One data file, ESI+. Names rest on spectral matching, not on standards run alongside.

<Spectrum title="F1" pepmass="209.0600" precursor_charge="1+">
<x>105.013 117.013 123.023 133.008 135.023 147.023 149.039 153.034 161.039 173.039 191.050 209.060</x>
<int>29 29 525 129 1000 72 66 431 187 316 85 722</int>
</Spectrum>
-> Precursor ion composition C14H9O2+; no structure assigned. Elutes at 3.5 min.

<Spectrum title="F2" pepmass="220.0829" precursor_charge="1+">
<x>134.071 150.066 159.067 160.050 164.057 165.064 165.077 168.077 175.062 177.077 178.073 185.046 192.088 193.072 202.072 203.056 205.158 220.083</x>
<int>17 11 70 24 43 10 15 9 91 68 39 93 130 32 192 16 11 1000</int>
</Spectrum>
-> Level 2: C9H9N5O2 | [M+H]+ | CCC(=O)c1cnc2[nH]c(N)nc(=O)c2n1. Elutes at 3.5 min.
Fragment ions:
220.083 C9H10N5O2+ precursor
203.056 C9H7N4O2+ loss of NH3
202.072 C9H8N5O+ loss of H2O
193.072 C8H9N4O2+ loss of HCN
192.088 C8H10N5O+ loss of CO
185.046 C9H5N4O+ loss of H2O + NH3
178.073 C7H8N5O+ loss of C2H2O
177.077 C8H9N4O+ loss of HNCO
175.062 C8H7N4O+ loss of CH3NO
165.077 C7H9N4O+ loss of C2HNO
164.057 C6H6N5O+ from *c1cnc2[nH]c(N)nc(=O)c2n1
160.050 C8H6N3O+ loss of CH4N2O
159.067 C8H7N4+ loss of CH3NO2
150.066 C7H8N3O+ loss of C2H2N2O
134.071 C7H8N3+ loss of C2H2N2O2

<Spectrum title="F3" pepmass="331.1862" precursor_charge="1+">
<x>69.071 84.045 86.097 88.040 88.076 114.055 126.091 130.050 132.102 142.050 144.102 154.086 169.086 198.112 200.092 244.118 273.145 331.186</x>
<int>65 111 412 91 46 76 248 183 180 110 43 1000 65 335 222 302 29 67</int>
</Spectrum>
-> Likely formula C15H26N2O6 ([M+H]+, ion C15H27N2O6+). Class: Carboxylic acids and derivatives. Elutes at 3.5 min.
Fragment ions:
331.186 C15H27N2O6+ precursor
244.118 C11H18NO5+ loss of C4H9NO
200.092 C9H14NO4+
198.112 C10H16NO3+
169.086 C9H13O3+
154.086 C8H12NO2+
144.102 C7H14NO2+
142.050 C6H8NO3+
132.102 C6H14NO2+
130.050 C5H8NO3+
126.091 C7H12NO+
114.055 C5H8NO2+
88.076 C4H10NO+
88.040 C3H6NO2+
86.097 C5H12N+
84.045 C4H6NO+
69.071 C5H9+

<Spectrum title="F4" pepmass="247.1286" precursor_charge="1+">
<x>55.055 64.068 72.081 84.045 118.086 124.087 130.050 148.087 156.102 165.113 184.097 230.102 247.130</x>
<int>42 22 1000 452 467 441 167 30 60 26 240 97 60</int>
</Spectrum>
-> Likely formula C10H18N2O5 ([M+H]+, ion C10H19N2O5+). Class: Carboxylic acids and derivatives. Elutes at 3.5 min.
Structure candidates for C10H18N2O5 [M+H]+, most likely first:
gamma-glutamylvaline, CC(C)C(NC(=O)CCC(N)C(=O)O)C(=O)O: 0.28
2-amino-5-[[(1S)-1-carboxybutyl]amino]-5-oxopentanoic acid, CCCC(NC(=O)CCC(N)C(=O)O)C(=O)O: 0.08
H-glu-val-oh, CC(C)C(NC(=O)C(N)CCC(=O)O)C(=O)O: 0.04
not listed: 0.60
Fragment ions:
247.130 C10H19N2O5+ precursor
230.102 C10H16NO5+ loss of NH3
184.097 C9H14NO3+ loss of CH5NO2
156.102 C8H14NO2+ loss of C2H5NO3
130.050 C5H8NO3+
118.086 C5H12NO2+
84.045 C4H6NO+
72.081 C4H10N+
55.055 C4H7+

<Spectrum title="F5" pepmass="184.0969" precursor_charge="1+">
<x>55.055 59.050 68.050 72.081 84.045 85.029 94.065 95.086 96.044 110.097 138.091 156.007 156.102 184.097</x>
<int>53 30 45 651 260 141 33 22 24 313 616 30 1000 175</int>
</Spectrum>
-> Composition C9H14NO3+; not identified further. Class: Carboxylic acids and derivatives. Elutes at 3.5 min.
Fragment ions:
184.097 C9H14NO3+ precursor
156.102 C8H14NO2+ loss of CO
138.091 C8H12NO+ loss of CH2O2
110.097 C7H12N+ loss of C2H2O3
85.029 C4H5O2+ loss of C5H9NO
84.045 C4H6NO+
72.081 C4H10N+
68.050 C4H6N+
55.055 C4H7+

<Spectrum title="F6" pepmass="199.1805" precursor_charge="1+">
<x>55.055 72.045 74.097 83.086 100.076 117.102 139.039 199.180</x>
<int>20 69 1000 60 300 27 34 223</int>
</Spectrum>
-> Likely formula C11H22N2O ([M+H]+, ion C11H23N2O+). Class: Organic carbonic acids and derivatives. Elutes at 3.5 min.
Structure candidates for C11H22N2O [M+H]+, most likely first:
3-cyclohexyl-1,1-diethylurea, CCN(CC)C(=O)NC1CCCCC1: 0.20
not listed: 0.80
Fragment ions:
199.180 C11H23N2O+ precursor
100.076 C5H10NO+ loss of C6H13N
83.086 C6H11+
74.097 C4H12N+
72.045 C3H6NO+

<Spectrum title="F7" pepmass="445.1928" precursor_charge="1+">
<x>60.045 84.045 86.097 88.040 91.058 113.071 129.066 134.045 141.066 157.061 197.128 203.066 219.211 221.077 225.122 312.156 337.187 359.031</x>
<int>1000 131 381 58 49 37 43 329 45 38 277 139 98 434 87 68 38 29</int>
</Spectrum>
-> Likely formula C18H28N4O9 ([M+H]+, ion C18H29N4O9+). Class: Polypeptides. Elutes at 3.5 min.
Structure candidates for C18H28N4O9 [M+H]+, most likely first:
CC(C)CC(NC(=O)C1CCC(=O)N1)C(=O)NC(CO)C(=O)NC(CC(=O)O)C(=O)O (in silico): 0.17
CCC(C)C(NC(=O)C1CCC(=O)N1)C(=O)NC(CO)C(=O)NC(CC(=O)O)C(=O)O (in silico): 0.03
not listed: 0.80
Fragment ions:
312.156 C14H22N3O5+
221.077 C7H13N2O6+
219.211 C16H27+
203.066 C7H11N2O5+
197.128 C10H17N2O2+
141.066 C6H9N2O2+
134.045 C4H8NO4+
129.066 C5H9N2O2+
88.040 C3H6NO2+
86.097 C5H12N+
84.045 C4H6NO+
60.045 C2H6NO+

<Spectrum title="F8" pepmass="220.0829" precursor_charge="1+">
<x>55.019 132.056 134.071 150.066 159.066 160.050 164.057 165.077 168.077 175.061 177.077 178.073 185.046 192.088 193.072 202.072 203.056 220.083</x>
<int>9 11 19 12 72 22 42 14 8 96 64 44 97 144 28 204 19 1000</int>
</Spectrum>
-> C9H9N5O2, [M+H]+, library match (level 2). SMILES CCC(=O)c1cnc2[nH]c(N)nc(=O)c2n1. Elutes at 3.6 min.
Fragment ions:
220.083 C9H10N5O2+ precursor
203.056 C9H7N4O2+ loss of NH3
202.072 C9H8N5O+ loss of H2O
193.072 C8H9N4O2+ loss of HCN
192.088 C8H10N5O+ loss of CO
185.046 C9H5N4O+ loss of H2O + NH3
178.073 C7H8N5O+ loss of C2H2O
177.077 C8H9N4O+ loss of HNCO
175.061 C8H7N4O+ loss of CH3NO
165.077 C7H9N4O+ loss of C2HNO
164.057 C6H6N5O+ from *c1cnc2[nH]c(N)nc(=O)c2n1
160.050 C8H6N3O+ loss of CH4N2O
159.066 C8H7N4+ loss of CH3NO2
150.066 C7H8N3O+ loss of C2H2N2O
134.071 C7H8N3+ loss of C2H2N2O2
132.056 C7H6N3+ loss of C2H4N2O2

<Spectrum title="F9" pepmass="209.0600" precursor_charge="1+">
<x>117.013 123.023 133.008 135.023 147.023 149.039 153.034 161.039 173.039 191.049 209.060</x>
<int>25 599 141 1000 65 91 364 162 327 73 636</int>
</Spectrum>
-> Level 4: C14H9O2+. Elutes at 3.6 min.

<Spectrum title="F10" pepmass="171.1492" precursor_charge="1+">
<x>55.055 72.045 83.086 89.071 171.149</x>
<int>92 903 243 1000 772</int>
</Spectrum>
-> Likely formula C9H18N2O ([M+H]+, ion C9H19N2O+). Elutes at 3.6 min.
Structure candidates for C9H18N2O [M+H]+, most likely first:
3-Cyclohexyl-1,1-dimethylurea, CN(C)C(=O)NC1CCCCC1: 0.28
not listed: 0.72
Fragment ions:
171.149 C9H19N2O+ precursor
89.071 C3H9N2O+ loss of C6H10
83.086 C6H11+ loss of C3H8N2O
72.045 C3H6NO+ loss of C6H13N
55.055 C4H7+

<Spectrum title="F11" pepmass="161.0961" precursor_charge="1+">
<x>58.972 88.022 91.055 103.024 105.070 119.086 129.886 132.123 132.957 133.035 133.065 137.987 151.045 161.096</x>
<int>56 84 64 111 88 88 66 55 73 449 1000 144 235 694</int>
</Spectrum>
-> Composition C11H13O+; not identified further. Elutes at 3.6 min.
Structure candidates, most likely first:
Ethyl 3-phenylpropionate, CCOC(=O)CCc1ccccc1 as [M+H-H2O]+: 0.32
3-(4-ethylphenyl)propanoic Acid, CCc1ccc(CCC(=O)O)cc1 as [M+H-H2O]+: 0.04
1-(4-ethylphenyl)prop-2-en-1-one, C=CC(=O)c1ccc(CC)cc1 as [M+H]+: 0.04
not listed: 0.60
Fragment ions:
161.096 C11H13O+ precursor
133.065 C9H9O+ loss of C2H4
119.086 C9H11+ loss of C2H2O
105.070 C8H9+ loss of C3H4O
91.055 C7H7+ loss of C4H6O

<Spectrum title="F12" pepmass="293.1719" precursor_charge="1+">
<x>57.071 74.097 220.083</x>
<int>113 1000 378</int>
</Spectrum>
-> Not annotated. Elutes at 3.6 min.

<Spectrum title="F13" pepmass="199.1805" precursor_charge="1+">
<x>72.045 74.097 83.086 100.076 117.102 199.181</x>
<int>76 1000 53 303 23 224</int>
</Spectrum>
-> Likely formula C11H22N2O ([M+H]+, ion C11H23N2O+). Class: Organic carbonic acids and derivatives. Elutes at 3.6 min.
Structure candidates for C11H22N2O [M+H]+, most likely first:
3-cyclohexyl-1,1-diethylurea, CCN(CC)C(=O)NC1CCCCC1: 0.20
not listed: 0.80
Fragment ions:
199.181 C11H23N2O+ precursor
100.076 C5H10NO+ loss of C6H13N
83.086 C6H11+
74.097 C4H12N+
72.045 C3H6NO+

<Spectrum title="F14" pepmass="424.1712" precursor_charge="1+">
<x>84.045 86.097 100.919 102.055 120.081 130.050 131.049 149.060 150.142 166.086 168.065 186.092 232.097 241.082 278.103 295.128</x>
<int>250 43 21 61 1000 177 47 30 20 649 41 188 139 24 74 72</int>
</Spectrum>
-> Likely formula C19H25N3O8 ([M+H]+, ion C19H26N3O8+). Class: Carboxylic acids and derivatives. Elutes at 3.6 min.
Structure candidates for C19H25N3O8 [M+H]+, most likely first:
NC(CCC(=O)NC(CCC(=O)NC(Cc1ccccc1)C(=O)O)C(=O)O)C(=O)O (in silico): 0.17
NC(CCC(=O)NC(CCC(=O)O)C(=O)NC(Cc1ccccc1)C(=O)O)C(=O)O (in silico): 0.03
not listed: 0.80
Fragment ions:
278.103 C14H16NO5+
232.097 C13H14NO3+
186.092 C12H12NO+
168.065 C8H10NO3+
166.086 C9H12NO2+
131.049 C9H7O+
130.050 C5H8NO3+
120.081 C8H10N+
102.055 C4H8NO2+
86.097 C5H12N+
84.045 C4H6NO+

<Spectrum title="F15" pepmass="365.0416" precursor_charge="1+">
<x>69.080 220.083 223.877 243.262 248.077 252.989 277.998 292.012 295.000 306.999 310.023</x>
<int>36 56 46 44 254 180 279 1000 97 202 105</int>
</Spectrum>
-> Unassigned. Elutes at 3.7 min.

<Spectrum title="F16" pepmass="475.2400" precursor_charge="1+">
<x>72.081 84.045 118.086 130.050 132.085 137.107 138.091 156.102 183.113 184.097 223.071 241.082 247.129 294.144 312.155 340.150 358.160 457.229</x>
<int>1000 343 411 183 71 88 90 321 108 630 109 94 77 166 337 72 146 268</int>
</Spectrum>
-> Likely formula C20H34N4O9 ([M+H]+, ion C20H35N4O9+). Class: Carboxylic acids and derivatives. Elutes at 3.7 min.
Structure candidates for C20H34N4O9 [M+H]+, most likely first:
CC(C)C(NC(=O)CCC(N)C(=O)NC(CCC(=O)NC(C(=O)O)C(C)C)C(=O)O)C(=O)O (in silico): 0.15
not listed: 0.85
Fragment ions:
457.229 C20H33N4O8+ loss of H2O
340.150 C15H22N3O6+
312.155 C14H22N3O5+
247.129 C10H19N2O5+
241.082 C10H13N2O5+
223.071 C10H11N2O4+
184.097 C9H14NO3+
183.113 C9H15N2O2+
156.102 C8H14NO2+
138.091 C8H12NO+
137.107 C8H13N2+
130.050 C5H8NO3+
118.086 C5H12NO2+
84.045 C4H6NO+
72.081 C4H10N+

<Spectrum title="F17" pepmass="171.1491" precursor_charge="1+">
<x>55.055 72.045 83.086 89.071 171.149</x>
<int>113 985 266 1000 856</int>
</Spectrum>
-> Likely formula C9H18N2O ([M+H]+, ion C9H19N2O+). Elutes at 3.7 min.
Structure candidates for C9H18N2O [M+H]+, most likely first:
3-Cyclohexyl-1,1-dimethylurea, CN(C)C(=O)NC1CCCCC1: 0.28
not listed: 0.72
Fragment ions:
171.149 C9H19N2O+ precursor
89.071 C3H9N2O+ loss of C6H10
83.086 C6H11+ loss of C3H8N2O
72.045 C3H6NO+ loss of C6H13N
55.055 C4H7+

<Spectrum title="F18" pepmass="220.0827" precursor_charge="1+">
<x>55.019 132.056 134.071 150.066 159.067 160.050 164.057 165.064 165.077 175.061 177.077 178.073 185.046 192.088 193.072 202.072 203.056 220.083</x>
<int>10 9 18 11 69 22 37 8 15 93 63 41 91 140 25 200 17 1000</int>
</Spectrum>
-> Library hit: CCC(=O)c1cnc2[nH]c(N)nc(=O)c2n1; C9H9N5O2; [M+H]+. Elutes at 3.7 min.
Fragment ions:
220.083 C9H10N5O2+ precursor
203.056 C9H7N4O2+ loss of NH3
202.072 C9H8N5O+ loss of H2O
193.072 C8H9N4O2+ loss of HCN
192.088 C8H10N5O+ loss of CO
185.046 C9H5N4O+ loss of H2O + NH3
178.073 C7H8N5O+ loss of C2H2O
177.077 C8H9N4O+ loss of HNCO
175.061 C8H7N4O+ loss of CH3NO
165.077 C7H9N4O+ loss of C2HNO
164.057 C6H6N5O+ from *c1cnc2[nH]c(N)nc(=O)c2n1
160.050 C8H6N3O+ loss of CH4N2O
159.067 C8H7N4+ loss of CH3NO2
150.066 C7H8N3O+ loss of C2H2N2O
134.071 C7H8N3+ loss of C2H2N2O2
132.056 C7H6N3+ loss of C2H4N2O2

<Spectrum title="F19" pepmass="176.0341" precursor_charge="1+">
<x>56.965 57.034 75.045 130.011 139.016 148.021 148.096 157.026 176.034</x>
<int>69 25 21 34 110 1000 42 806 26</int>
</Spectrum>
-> No confident match or formula. Elutes at 3.7 min.

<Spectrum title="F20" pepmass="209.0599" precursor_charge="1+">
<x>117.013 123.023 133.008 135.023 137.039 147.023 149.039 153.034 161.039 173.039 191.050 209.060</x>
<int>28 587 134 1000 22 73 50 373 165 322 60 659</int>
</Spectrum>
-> Precursor ion composition C14H9O2+; no structure assigned. Elutes at 3.7 min.

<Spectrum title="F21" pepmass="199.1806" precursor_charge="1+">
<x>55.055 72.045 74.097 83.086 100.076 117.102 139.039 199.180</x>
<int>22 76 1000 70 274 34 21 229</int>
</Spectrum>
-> Likely formula C11H22N2O ([M+H]+, ion C11H23N2O+). Class: Organic carbonic acids and derivatives. Elutes at 3.7 min.
Structure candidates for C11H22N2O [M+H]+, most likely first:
3-cyclohexyl-1,1-diethylurea, CCN(CC)C(=O)NC1CCCCC1: 0.20
not listed: 0.80
Fragment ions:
199.180 C11H23N2O+ precursor
100.076 C5H10NO+ loss of C6H13N
83.086 C6H11+
74.097 C4H12N+
72.045 C3H6NO+

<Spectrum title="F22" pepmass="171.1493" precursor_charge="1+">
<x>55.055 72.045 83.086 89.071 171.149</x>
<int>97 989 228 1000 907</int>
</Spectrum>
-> Likely formula C9H18N2O ([M+H]+, ion C9H19N2O+). Elutes at 3.8 min.
Structure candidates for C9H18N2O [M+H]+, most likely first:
3-Cyclohexyl-1,1-dimethylurea, CN(C)C(=O)NC1CCCCC1: 0.28
not listed: 0.72
Fragment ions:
171.149 C9H19N2O+ precursor
89.071 C3H9N2O+ loss of C6H10
83.086 C6H11+ loss of C3H8N2O
72.045 C3H6NO+ loss of C6H13N
55.055 C4H7+

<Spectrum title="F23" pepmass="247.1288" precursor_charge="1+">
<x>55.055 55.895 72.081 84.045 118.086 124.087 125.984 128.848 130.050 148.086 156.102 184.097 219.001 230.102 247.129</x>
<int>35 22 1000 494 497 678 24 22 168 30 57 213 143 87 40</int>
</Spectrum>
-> Likely formula C10H18N2O5 ([M+H]+, ion C10H19N2O5+). Class: Carboxylic acids and derivatives. Elutes at 3.8 min.
Structure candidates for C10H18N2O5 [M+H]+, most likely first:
gamma-glutamylvaline, CC(C)C(NC(=O)CCC(N)C(=O)O)C(=O)O: 0.28
2-amino-5-[[(1S)-1-carboxybutyl]amino]-5-oxopentanoic acid, CCCC(NC(=O)CCC(N)C(=O)O)C(=O)O: 0.08
H-glu-val-oh, CC(C)C(NC(=O)C(N)CCC(=O)O)C(=O)O: 0.04
not listed: 0.60
Fragment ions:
247.129 C10H19N2O5+ precursor
230.102 C10H16NO5+ loss of NH3
184.097 C9H14NO3+ loss of CH5NO2
156.102 C8H14NO2+ loss of C2H5NO3
130.050 C5H8NO3+
118.086 C5H12NO2+
84.045 C4H6NO+
72.081 C4H10N+

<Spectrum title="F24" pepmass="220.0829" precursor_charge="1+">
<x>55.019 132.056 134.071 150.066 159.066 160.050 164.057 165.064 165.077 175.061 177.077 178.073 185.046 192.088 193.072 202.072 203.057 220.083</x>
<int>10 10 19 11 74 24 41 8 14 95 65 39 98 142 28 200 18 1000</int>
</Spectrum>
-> [M+H]+ of C9H9N5O2; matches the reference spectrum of CCC(=O)c1cnc2[nH]c(N)nc(=O)c2n1. Elutes at 3.8 min.
Fragment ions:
220.083 C9H10N5O2+ precursor
203.057 C9H7N4O2+ loss of NH3
202.072 C9H8N5O+ loss of H2O
193.072 C8H9N4O2+ loss of HCN
192.088 C8H10N5O+ loss of CO
185.046 C9H5N4O+ loss of H2O + NH3
178.073 C7H8N5O+ loss of C2H2O
177.077 C8H9N4O+ loss of HNCO
175.061 C8H7N4O+ loss of CH3NO
165.077 C7H9N4O+ loss of C2HNO
164.057 C6H6N5O+ from *c1cnc2[nH]c(N)nc(=O)c2n1
160.050 C8H6N3O+ loss of CH4N2O
159.066 C8H7N4+ loss of CH3NO2
150.066 C7H8N3O+ loss of C2H2N2O
134.071 C7H8N3+ loss of C2H2N2O2
132.056 C7H6N3+ loss of C2H4N2O2

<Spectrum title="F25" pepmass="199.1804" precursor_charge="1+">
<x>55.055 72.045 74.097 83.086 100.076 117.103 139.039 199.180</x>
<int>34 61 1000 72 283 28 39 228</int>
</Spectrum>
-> Likely formula C11H22N2O ([M+H]+, ion C11H23N2O+). Class: Organic carbonic acids and derivatives. Elutes at 3.8 min.
Structure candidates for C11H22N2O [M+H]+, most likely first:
3-cyclohexyl-1,1-diethylurea, CCN(CC)C(=O)NC1CCCCC1: 0.20
not listed: 0.80
Fragment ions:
199.180 C11H23N2O+ precursor
100.076 C5H10NO+ loss of C6H13N
83.086 C6H11+
74.097 C4H12N+
72.045 C3H6NO+

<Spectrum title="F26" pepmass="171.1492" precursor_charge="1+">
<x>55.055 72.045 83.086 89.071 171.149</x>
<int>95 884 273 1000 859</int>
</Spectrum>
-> Likely formula C9H18N2O ([M+H]+, ion C9H19N2O+). Elutes at 3.9 min.
Structure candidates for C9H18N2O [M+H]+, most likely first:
3-Cyclohexyl-1,1-dimethylurea, CN(C)C(=O)NC1CCCCC1: 0.28
not listed: 0.72
Fragment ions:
171.149 C9H19N2O+ precursor
89.071 C3H9N2O+ loss of C6H10
83.086 C6H11+ loss of C3H8N2O
72.045 C3H6NO+ loss of C6H13N
55.055 C4H7+

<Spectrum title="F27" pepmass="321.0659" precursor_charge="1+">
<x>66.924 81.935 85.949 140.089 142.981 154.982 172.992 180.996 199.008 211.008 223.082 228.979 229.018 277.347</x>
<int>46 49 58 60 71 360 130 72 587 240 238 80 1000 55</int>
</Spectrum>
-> No annotation. Elutes at 3.9 min.

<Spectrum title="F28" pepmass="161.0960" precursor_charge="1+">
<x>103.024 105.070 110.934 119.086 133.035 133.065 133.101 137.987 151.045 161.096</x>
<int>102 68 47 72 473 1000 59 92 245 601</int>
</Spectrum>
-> Composition C11H13O+; not identified further. Elutes at 3.9 min.
Structure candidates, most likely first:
Ethyl 3-phenylpropionate, CCOC(=O)CCc1ccccc1 as [M+H-H2O]+: 0.32
3-(4-ethylphenyl)propanoic Acid, CCc1ccc(CCC(=O)O)cc1 as [M+H-H2O]+: 0.04
1-(4-ethylphenyl)prop-2-en-1-one, C=CC(=O)c1ccc(CC)cc1 as [M+H]+: 0.04
not listed: 0.60
Fragment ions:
161.096 C11H13O+ precursor
133.101 C10H13+ loss of CO
133.065 C9H9O+ loss of C2H4
119.086 C9H11+ loss of C2H2O
105.070 C8H9+ loss of C3H4O

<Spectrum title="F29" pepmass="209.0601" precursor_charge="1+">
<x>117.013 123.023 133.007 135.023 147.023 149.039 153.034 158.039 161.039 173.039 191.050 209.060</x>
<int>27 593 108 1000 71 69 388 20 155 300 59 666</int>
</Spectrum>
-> Level 4: C14H9O2+. Elutes at 3.9 min.

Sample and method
Species: Synechococcus elongatus
MS platform: Q Exactive HF
Preparation in this study: Cells extracted with 20% or 80% methanol; LC-MS/MS on a Q Exactive HF.
Strain: PCC 7942
Genotype: wild type
Extract: 20% methanol
Project: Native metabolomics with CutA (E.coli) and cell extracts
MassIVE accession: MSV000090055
